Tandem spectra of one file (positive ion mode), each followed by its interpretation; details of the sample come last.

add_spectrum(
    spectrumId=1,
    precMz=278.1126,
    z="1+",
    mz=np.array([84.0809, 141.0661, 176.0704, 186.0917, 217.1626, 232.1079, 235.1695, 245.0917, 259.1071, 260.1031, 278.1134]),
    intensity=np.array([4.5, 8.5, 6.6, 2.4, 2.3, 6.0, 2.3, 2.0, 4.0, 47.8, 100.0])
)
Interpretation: C13H16N3O4+; most likely C13H15N3O4 as [M+H]+. No structure assigned. Confidence 0.82. Retention 2.8 min.
Peak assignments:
84.0809: C5H10N+ loss of C8H6N2O4
141.0661: C6H9N2O2+ loss of C7H7NO2
176.0704: C10H10NO2+ loss of C3H6N2O2
186.0917: C12H12NO+ loss of CH4N2O3
232.1079: C12H14N3O2+ loss of CH2O2
260.1031: C13H14N3O3+ loss of H2O
278.1134: precursor

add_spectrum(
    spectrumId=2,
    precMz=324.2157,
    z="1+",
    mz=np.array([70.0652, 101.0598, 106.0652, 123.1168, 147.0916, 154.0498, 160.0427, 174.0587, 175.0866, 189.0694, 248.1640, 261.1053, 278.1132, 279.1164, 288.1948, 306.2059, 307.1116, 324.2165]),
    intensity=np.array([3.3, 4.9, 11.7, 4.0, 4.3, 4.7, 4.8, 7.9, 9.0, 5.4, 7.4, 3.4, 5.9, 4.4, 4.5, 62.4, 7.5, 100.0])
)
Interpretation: Ion formula C18H30NO4+; adduct and structure open. Confidence 0.96. Retention 2.7 min.
Peak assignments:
70.0652: C4H8N+
101.0598: C5H9O2+
106.0652: C7H8N+
123.1168: C9H15+
154.0498: C7H8NO3+ loss of C11H22O
248.1640: C15H22NO2+ loss of C3H8O2
288.1948: C18H26NO2+ loss of 2 H2O
306.2059: C18H28NO3+ loss of H2O
324.2165: precursor

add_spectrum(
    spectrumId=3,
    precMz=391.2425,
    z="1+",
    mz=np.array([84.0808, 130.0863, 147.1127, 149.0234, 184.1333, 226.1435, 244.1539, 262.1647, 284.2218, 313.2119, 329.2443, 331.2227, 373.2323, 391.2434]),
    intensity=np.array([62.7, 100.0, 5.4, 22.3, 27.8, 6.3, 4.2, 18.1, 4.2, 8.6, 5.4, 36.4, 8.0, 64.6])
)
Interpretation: C18H35N2O7+; most likely C18H34N2O7 as [M+H]+. No structure assigned. Class: Carboxylic acids and derivatives. Confidence 0.99. Retention 2.7 min.
Peak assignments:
84.0808: C5H10N+
130.0863: C6H12NO2+
147.1127: C6H15N2O2+
149.0234: C8H5O3+
184.1333: C10H18NO2+
226.1435: C12H20NO3+ loss of C6H15NO4
244.1539: C12H22NO4+ loss of C6H13NO3
262.1647: C12H24NO5+ loss of C6H11NO2
284.2218: C16H30NO3+ loss of C2H5NO4
313.2119: C16H29N2O4+ loss of C2H6O3
329.2443: C17H33N2O4+ loss of CH2O3
331.2227: C16H31N2O5+ loss of C2H4O2
373.2323: C18H33N2O6+ loss of H2O
391.2434: precursor

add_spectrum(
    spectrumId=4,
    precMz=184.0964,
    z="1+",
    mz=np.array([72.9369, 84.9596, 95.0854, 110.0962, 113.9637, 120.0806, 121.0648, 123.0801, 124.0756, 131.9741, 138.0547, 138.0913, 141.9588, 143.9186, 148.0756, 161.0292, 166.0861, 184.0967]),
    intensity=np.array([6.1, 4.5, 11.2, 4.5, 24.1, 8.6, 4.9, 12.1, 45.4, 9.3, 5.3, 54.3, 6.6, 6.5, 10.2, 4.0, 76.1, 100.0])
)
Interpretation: C9H14NO3+; most likely C9H13NO3 as [M+H]+. No structure assigned. Confidence 0.87. Retention 2.8 min.
Peak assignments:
95.0854: C7H11+ loss of C2H3NO3
110.0962: C7H12N+ loss of C2H2O3
120.0806: C8H10N+ loss of CH2O2 + H2O
121.0648: C8H9O+ loss of CH5NO2
123.0801: C8H11O+ loss of CH3NO2
124.0756: C7H10NO+ loss of C2H4O2
138.0547: C7H8NO2+ loss of C2H6O
138.0913: C8H12NO+ loss of CH2O2
148.0756: C9H10NO+ loss of 2 H2O
166.0861: C9H12NO2+ loss of H2O
184.0967: precursor

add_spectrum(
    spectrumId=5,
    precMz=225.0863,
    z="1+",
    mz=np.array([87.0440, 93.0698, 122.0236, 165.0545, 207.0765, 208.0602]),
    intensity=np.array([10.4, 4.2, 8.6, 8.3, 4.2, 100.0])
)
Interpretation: Ion formula C10H13N2O4+; adduct and structure open. Confidence 1.00. Retention 2.8 min.
Possible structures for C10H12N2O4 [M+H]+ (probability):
0.34 4-[(2-oxo-1H-pyridine-3-carbonyl)amino]butanoic acid, O=C(O)CCCNC(=O)c1ccc[nH]c1=O
0.66 other
Peak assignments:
87.0440: C4H7O2+ loss of C6H6N2O2
93.0698: C7H9+ loss of C3H4N2O4
122.0236: C6H4NO2+ loss of C4H9NO2
165.0545: C9H9O3+ loss of CH4N2O
207.0765: C10H11N2O3+ loss of H2O
208.0602: C10H10NO4+ loss of NH3

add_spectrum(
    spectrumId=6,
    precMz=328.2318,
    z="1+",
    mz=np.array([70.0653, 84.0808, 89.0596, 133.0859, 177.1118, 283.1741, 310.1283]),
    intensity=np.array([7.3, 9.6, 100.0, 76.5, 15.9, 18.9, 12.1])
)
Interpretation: C14H34NO7+; most likely C14H30O7 as [M+NH4]+. No structure assigned. Class: Organooxygen compounds. Confidence 0.92. Retention 2.8 min.
Possible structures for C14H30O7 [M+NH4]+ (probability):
0.48 CCOCCOCCOCCOCCOCCOCCO
0.03 CCC(O)COCCOCCOCCOCCOCCO
0.49 other
Peak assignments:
89.0596: C4H9O2+
133.0859: C6H13O3+ loss of C8H21NO4
177.1118: C8H17O4+ loss of C6H17NO3
283.1741: C12H27O7+ loss of C2H7N

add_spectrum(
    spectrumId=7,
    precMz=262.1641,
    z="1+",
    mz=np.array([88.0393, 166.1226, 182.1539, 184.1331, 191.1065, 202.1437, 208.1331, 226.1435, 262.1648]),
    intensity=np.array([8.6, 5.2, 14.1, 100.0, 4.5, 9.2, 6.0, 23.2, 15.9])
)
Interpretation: Ion formula C12H24NO5+; adduct and structure open. Confidence 1.00. Retention 2.9 min.
Peak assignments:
88.0393: C3H6NO2+ loss of C9H18O3
166.1226: C10H16NO+ loss of C2H8O4
182.1539: C11H20NO+ loss of CH4O4
184.1331: C10H18NO2+ loss of C2H6O3
191.1065: C12H15O2+ loss of H9NO3
202.1437: C10H20NO3+ loss of C2H4O2
208.1331: C12H18NO2+ loss of 3 H2O
226.1435: C12H20NO3+ loss of 2 H2O
262.1648: precursor

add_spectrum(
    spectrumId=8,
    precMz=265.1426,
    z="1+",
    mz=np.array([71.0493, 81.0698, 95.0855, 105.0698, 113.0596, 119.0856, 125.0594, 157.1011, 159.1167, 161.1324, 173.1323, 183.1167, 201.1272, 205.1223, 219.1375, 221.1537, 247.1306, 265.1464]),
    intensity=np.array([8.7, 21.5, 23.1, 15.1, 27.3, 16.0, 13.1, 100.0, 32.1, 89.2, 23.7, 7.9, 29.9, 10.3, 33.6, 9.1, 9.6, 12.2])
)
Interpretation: Ion formula C15H21O4+; adduct and structure open. Class: Prenol lipids. Confidence 1.00. Retention 2.8 min.
Peak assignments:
71.0493: C4H7O+ loss of C11H14O3
81.0698: C6H9+ loss of C9H12O4
95.0855: C7H11+ loss of C8H10O4
105.0698: C8H9+ loss of C7H12O4
113.0596: C6H9O2+ loss of C9H12O2
119.0856: C9H11+ loss of C6H10O4
125.0594: C7H9O2+ loss of C8H12O2
157.1011: C12H13+ loss of C3H8O4
159.1167: C12H15+ loss of C3H6O4
161.1324: C12H17+ loss of C3H4O4
173.1323: C13H17+ loss of C2H4O4
183.1167: C14H15+ loss of CH6O4
201.1272: C14H17O+ loss of CH2O2 + H2O
205.1223: C13H17O2+ loss of C2H4O2
219.1375: C14H19O2+ loss of CH2O2
221.1537: C14H21O2+ loss of CO2
265.1464: precursor

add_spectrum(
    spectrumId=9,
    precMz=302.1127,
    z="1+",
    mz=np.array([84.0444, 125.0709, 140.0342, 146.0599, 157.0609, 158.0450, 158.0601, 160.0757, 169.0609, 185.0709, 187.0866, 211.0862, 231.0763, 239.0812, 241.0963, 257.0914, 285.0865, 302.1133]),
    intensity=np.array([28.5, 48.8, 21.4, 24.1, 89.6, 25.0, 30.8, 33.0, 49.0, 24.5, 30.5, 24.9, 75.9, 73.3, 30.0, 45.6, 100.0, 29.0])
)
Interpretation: Ion formula C15H16N3O4+; adduct and structure open. Confidence 0.99. Retention 2.8 min.
Peak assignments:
84.0444: C4H6NO+
125.0709: C6H9N2O+ loss of C9H7NO3
140.0342: C6H6NO3+ loss of C9H10N2O
146.0599: C9H8NO+ loss of C6H8N2O3
157.0609: C6H9N2O3+ loss of C9H7NO
158.0450: C6H8NO4+ loss of C9H8N2
158.0601: C10H8NO+ loss of C5H8N2O3
160.0757: C10H10NO+ loss of C5H6N2O3
169.0609: C7H9N2O3+ loss of C8H7NO
185.0709: C11H9N2O+ loss of C4H7NO3
187.0866: C11H11N2O+ loss of C4H5NO3
211.0862: C13H11N2O+ loss of C2H5NO3
231.0763: C12H11N2O3+ loss of C3H5NO
239.0812: C14H11N2O2+ loss of CH5NO2
241.0963: C14H13N2O2+ loss of CH3NO2
257.0914: C14H13N2O3+ loss of CH3NO
285.0865: C15H13N2O4+ loss of NH3
302.1133: precursor

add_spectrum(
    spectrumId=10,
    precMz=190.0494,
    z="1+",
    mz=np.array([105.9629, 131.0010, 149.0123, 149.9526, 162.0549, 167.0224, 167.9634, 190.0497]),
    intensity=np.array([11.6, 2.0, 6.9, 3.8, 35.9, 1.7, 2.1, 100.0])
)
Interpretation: C10H8NO3+; most likely C10H7NO3 as [M+H]+. No structure assigned. Confidence 0.97. Retention 2.8 min.
Possible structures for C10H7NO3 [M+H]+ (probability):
0.30 Kynurenic acid, O=C(O)c1cc(=O)c2ccccc2[nH]1
0.07 8-hydroxy-2-quinolinecarboxylic acid, O=C(O)c1ccc2cccc(O)c2n1
0.63 other
Peak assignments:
162.0549: C9H8NO2+ loss of CO
190.0497: precursor

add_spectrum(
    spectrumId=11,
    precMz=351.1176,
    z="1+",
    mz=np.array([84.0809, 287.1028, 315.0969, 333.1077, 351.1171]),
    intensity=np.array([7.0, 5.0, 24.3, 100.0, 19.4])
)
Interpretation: Ion formula C16H19N2O7+; adduct and structure open. Confidence 0.99. Retention 2.9 min.
Peak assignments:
84.0809: C5H10N+
287.1028: C15H15N2O4+ loss of CH2O2 + H2O
315.0969: C16H15N2O5+ loss of 2 H2O
333.1077: C16H17N2O6+ loss of H2O
351.1171: precursor

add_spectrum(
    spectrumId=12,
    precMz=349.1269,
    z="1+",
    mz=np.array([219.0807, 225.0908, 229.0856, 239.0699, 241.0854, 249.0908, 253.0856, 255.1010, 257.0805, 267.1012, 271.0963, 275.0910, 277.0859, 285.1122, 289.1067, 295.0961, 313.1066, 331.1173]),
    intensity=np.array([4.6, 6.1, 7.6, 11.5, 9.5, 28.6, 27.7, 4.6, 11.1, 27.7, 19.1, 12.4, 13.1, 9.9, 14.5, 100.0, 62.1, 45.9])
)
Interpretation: Ion formula C18H21O7+; adduct and structure open. Confidence 1.00. Retention 2.7 min.
Peak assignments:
219.0807: C16H11O+ loss of C2H10O6
225.0908: C15H13O2+ loss of C3H8O5
229.0856: C14H13O3+ loss of C4H8O4
239.0699: C15H11O3+ loss of C3H10O4
241.0854: C15H13O3+ loss of C3H8O4
249.0908: C17H13O2+ loss of CH8O5
253.0856: C16H13O3+ loss of C2H8O4
255.1010: C16H15O3+ loss of C2H6O4
257.0805: C15H13O4+ loss of C3H8O3
267.1012: C17H15O3+ loss of CH6O4
271.0963: C16H15O4+ loss of C2H6O3
275.0910: C15H15O5+ loss of C3H6O2
277.0859: C18H13O3+ loss of H8O4
285.1122: C17H17O4+ loss of CH2O2 + H2O
289.1067: C16H17O5+ loss of C2H4O2
295.0961: C18H15O4+ loss of 3 H2O
313.1066: C18H17O5+ loss of 2 H2O
331.1173: C18H19O6+ loss of H2O

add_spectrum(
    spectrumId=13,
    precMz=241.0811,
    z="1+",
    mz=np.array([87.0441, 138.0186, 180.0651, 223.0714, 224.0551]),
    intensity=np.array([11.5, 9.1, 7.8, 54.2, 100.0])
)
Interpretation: C10H13N2O5+; most likely C10H12N2O5 as [M+H]+. No structure assigned. Confidence 0.88. Retention 2.7 min.
Peak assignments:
87.0441: C4H7O2+ loss of C6H6N2O3
138.0186: C6H4NO3+ loss of C4H9NO2
180.0651: C9H10NO3+ loss of CH3NO2
223.0714: C10H11N2O4+ loss of H2O
224.0551: C10H10NO5+ loss of NH3

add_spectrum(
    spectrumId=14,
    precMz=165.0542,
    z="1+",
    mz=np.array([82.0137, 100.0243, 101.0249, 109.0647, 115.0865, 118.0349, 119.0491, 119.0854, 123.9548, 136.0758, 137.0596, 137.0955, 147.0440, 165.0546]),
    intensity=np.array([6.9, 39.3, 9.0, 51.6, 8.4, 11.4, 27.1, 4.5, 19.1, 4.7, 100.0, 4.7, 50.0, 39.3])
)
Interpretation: Ion formula C9H9O3+; adduct and structure open. Confidence 0.99. Retention 2.8 min.
Peak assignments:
109.0647: C7H9O+ loss of C2O2
119.0491: C8H7O+ loss of CH2O2
137.0596: C8H9O2+ loss of CO
147.0440: C9H7O2+ loss of H2O
165.0546: precursor

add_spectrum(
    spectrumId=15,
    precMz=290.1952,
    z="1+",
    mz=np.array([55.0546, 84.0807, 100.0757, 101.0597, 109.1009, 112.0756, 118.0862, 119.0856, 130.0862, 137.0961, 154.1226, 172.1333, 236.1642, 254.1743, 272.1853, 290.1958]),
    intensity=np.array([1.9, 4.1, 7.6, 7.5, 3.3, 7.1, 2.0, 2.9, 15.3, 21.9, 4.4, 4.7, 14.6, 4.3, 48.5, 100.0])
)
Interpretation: C14H28NO5+; most likely C14H27NO5 as [M+H]+. No structure assigned. Confidence 0.99. Retention 2.9 min.
Peak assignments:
55.0546: C4H7+
84.0807: C5H10N+
100.0757: C5H10NO+ loss of C9H18O4
101.0597: C5H9O2+ loss of C9H19NO3
109.1009: C8H13+ loss of C6H15NO5
112.0756: C6H10NO+ loss of C8H18O4
118.0862: C5H12NO2+ loss of C9H16O3
119.0856: C9H11+ loss of C5H17NO5
130.0862: C6H12NO2+ loss of C8H16O3
137.0961: C9H13O+ loss of C5H15NO4
154.1226: C9H16NO+ loss of C5H12O4
172.1333: C9H18NO2+ loss of C5H10O3
236.1642: C14H22NO2+ loss of 3 H2O
254.1743: C14H24NO3+ loss of 2 H2O
272.1853: C14H26NO4+ loss of H2O
290.1958: precursor

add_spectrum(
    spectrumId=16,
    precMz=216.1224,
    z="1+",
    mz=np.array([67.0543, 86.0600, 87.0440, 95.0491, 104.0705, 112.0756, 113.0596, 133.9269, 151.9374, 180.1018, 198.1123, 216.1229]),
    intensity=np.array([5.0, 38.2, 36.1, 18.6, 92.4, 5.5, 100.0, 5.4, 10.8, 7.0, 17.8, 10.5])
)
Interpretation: Ion formula C10H18NO4+; adduct and structure open. Confidence 1.00. Retention 2.8 min.
Possible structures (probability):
0.08 Fuscoatramide, CC(=CC(=O)NCCCC(=O)O)CCO as [M+H]+
0.06 Hopantenic acid, CC(C)(CO)C(O)C(=O)NCCCC(=O)O as [M+H-H2O]+
0.86 other
Peak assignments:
67.0543: C5H7+ loss of C5H11NO4
86.0600: C4H8NO+ loss of C6H10O3
87.0440: C4H7O2+ loss of C6H11NO2
95.0491: C6H7O+ loss of C4H11NO3
104.0705: C4H10NO2+ loss of C6H8O2
112.0756: C6H10NO+ loss of C4H8O3
113.0596: C6H9O2+ loss of C4H9NO2
180.1018: C10H14NO2+ loss of 2 H2O
198.1123: C10H16NO3+ loss of H2O
216.1229: precursor

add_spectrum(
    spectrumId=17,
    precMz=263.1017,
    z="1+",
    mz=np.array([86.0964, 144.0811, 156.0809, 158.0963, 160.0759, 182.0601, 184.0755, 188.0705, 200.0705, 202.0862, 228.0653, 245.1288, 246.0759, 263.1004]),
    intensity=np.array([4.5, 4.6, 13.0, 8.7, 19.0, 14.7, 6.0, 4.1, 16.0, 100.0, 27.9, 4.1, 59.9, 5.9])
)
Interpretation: C13H15N2O4+; most likely C13H14N2O4 as [M+H]+. No structure assigned. Confidence 0.82. Retention 2.7 min.
Possible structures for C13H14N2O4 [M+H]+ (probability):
0.10 2-(1H-indol-3-ylmethylamino)butanedioic acid, O=C(O)CC(NCc1c[nH]c2ccccc12)C(=O)O
0.90 other
Peak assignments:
144.0811: C10H10N+ loss of C3H5NO4
156.0809: C11H10N+ loss of C2H5NO4
158.0963: C11H12N+ loss of C2H3NO4
160.0759: C10H10NO+ loss of C3H5NO3
182.0601: C12H8NO+ loss of CH7NO3
184.0755: C12H10NO+ loss of CH5NO3
188.0705: C11H10NO2+ loss of C2H5NO2
200.0705: C12H10NO2+ loss of CH5NO2
202.0862: C12H12NO2+ loss of CH3NO2
228.0653: C13H10NO3+ loss of H2O + NH3
246.0759: C13H12NO4+ loss of NH3
263.1004: precursor

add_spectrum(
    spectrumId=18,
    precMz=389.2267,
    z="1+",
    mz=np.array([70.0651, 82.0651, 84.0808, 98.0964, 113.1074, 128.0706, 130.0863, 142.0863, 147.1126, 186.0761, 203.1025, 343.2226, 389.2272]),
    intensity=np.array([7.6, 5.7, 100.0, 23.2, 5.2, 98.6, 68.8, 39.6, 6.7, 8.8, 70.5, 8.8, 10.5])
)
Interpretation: C18H33N2O7+; most likely C18H32N2O7 as [M+H]+. No structure assigned. Class: Carboxylic acids and derivatives. Confidence 0.95. Retention 2.8 min.
Peak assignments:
70.0651: C4H8N+
82.0651: C5H8N+
84.0808: C5H10N+
98.0964: C6H12N+
113.1074: C6H13N2+
128.0706: C6H10NO2+
130.0863: C6H12NO2+
142.0863: C7H12NO2+
147.1126: C6H15N2O2+
186.0761: C8H12NO4+
203.1025: C8H15N2O4+ loss of C10H18O3
343.2226: C17H31N2O5+ loss of CH2O2
389.2272: precursor

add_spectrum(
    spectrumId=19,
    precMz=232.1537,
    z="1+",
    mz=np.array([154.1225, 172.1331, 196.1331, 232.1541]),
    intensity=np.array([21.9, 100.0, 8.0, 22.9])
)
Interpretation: Ion formula C11H22NO4+; adduct and structure open. Confidence 1.00. Retention 2.9 min.
Peak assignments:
154.1225: C9H16NO+ loss of C2H6O3
172.1331: C9H18NO2+ loss of C2H4O2
196.1331: C11H18NO2+ loss of 2 H2O
232.1541: precursor

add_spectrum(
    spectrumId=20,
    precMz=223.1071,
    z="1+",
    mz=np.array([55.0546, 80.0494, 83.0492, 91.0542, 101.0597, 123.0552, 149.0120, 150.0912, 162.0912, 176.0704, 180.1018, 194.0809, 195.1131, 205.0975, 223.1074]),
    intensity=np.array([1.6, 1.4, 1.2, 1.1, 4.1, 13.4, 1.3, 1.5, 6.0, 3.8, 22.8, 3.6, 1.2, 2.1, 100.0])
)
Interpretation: Ion formula C11H15N2O3+; adduct and structure open. Confidence 0.95. Retention 2.8 min.
Peak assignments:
55.0546: C4H7+ loss of C7H8N2O3
80.0494: C5H6N+ loss of C6H9NO3
83.0492: C5H7O+ loss of C6H8N2O2
91.0542: C7H7+ loss of C4H8N2O3
101.0597: C5H9O2+ loss of C6H6N2O
123.0552: C6H7N2O+ loss of C5H8O2
150.0912: C9H12NO+ loss of C2H3NO2
162.0912: C10H12NO+ loss of CH3NO2
176.0704: C10H10NO2+ loss of CH5NO
180.1018: C10H14NO2+ loss of HNCO
194.0809: C10H12NO3+ loss of CH3N
195.1131: C10H15N2O2+ loss of CO
205.0975: C11H13N2O2+ loss of H2O
223.1074: precursor

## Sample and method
Organism: Equus quagga boehmi
MS platform: Q Exactive
Sample: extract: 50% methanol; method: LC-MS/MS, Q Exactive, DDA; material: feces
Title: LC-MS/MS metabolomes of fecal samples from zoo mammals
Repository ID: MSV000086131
